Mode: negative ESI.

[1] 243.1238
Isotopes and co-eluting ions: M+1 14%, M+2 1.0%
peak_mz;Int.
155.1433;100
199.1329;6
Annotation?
Ion formula C12H19O5-; adduct and structure open. Confidence 0.98. Eluted at 0.9 min. Energy setting: 30.
Peak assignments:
  155.1433 C10H19O-
  199.1329 C11H19O3-

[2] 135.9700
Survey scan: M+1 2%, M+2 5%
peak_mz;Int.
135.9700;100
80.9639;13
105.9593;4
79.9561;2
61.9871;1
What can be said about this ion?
Ion C2H2NO4S-, likely [M-H]- of C2H3NO4S; structure open. Confidence 0.98. Eluted at 1.0 min. Energy setting: 30.
Ranked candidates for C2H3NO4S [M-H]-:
  isocyanatomethanesulfonic acid, O=C=NCS(=O)(=O)O 0.19
  O=C1COS(=O)(=O)N1 (in silico) 0.05
  none of these 0.76
Peak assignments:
  80.9639 HO3S-
  105.9593 CNO3S-
  135.9700 precursor

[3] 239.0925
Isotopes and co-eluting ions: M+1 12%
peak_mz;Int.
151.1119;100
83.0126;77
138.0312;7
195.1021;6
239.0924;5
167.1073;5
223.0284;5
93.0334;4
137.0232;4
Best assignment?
Ion C12H15O5-, likely [M-H]- of C12H16O5; structure open. Confidence 0.99. Eluted at 1.0 min. Energy setting: 30.
Peak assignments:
  83.0126 C4H3O2-
  151.1119 C10H15O-
  167.1073 C10H15O2-
  195.1021 C11H15O3-
  239.0924 precursor

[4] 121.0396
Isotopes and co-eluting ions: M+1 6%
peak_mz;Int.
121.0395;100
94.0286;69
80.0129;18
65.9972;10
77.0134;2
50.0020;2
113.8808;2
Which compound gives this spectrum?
Ion C6H5N2O-, likely [M-H]- of C6H6N2O; structure open. Confidence 0.87. Eluted at 1.0 min. Energy setting: 30.
Peak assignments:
  65.9972 C3NO-
  80.0129 C4H2NO-
  94.0286 C5H4NO-
  121.0395 precursor

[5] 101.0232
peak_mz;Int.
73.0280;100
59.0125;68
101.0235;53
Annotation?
Ion formula C4H5O3-; adduct and structure open. Confidence 0.91. Eluted at 1.1 min. Energy setting: 30.
Peak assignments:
  59.0125 C2H3O2-
  73.0280 C3H5O2-
  101.0235 precursor

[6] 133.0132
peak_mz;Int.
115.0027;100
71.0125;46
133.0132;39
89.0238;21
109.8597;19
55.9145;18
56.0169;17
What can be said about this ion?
Ion formula C4H5O5-; adduct and structure open. Confidence 0.92. Eluted at 0.4 min. Energy setting: 30.
Peak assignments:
  71.0125 C3H3O2-
  89.0238 C3H5O3-
  115.0027 C4H3O4-
  133.0132 precursor

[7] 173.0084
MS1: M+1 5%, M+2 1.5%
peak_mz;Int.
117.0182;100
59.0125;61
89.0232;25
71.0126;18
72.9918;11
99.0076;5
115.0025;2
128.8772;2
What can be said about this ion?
Tentative composition C6H5O6-. This ion alone may not settle the call. Confidence 0.86. Eluted at 1.2 min. Energy setting: 30.
Peak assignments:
  59.0125 C2H3O2-
  71.0126 C3H3O2-
  72.9918 C2HO3-
  89.0232 C3H5O3-
  99.0076 C4H3O3-
  117.0182 C4H5O4-

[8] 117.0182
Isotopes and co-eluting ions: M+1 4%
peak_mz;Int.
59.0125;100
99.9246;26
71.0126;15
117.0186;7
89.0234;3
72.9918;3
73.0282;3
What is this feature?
Ion formula C4H5O4-; adduct and structure open. Confidence 1.00. Eluted at 1.2 min. Energy setting: 30.
Peak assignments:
  59.0125 C2H3O2-
  71.0126 C3H3O2-
  117.0186 precursor

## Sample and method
Sample origin: Arabidopsis thaliana
Mass spectrometer: Thermo Q Exactive HF hybrid Orbitrap
Method: HILIC amide, negative mode
Material: plant tissue
Project: Arabidopsis Nit1 knockout metabolomics
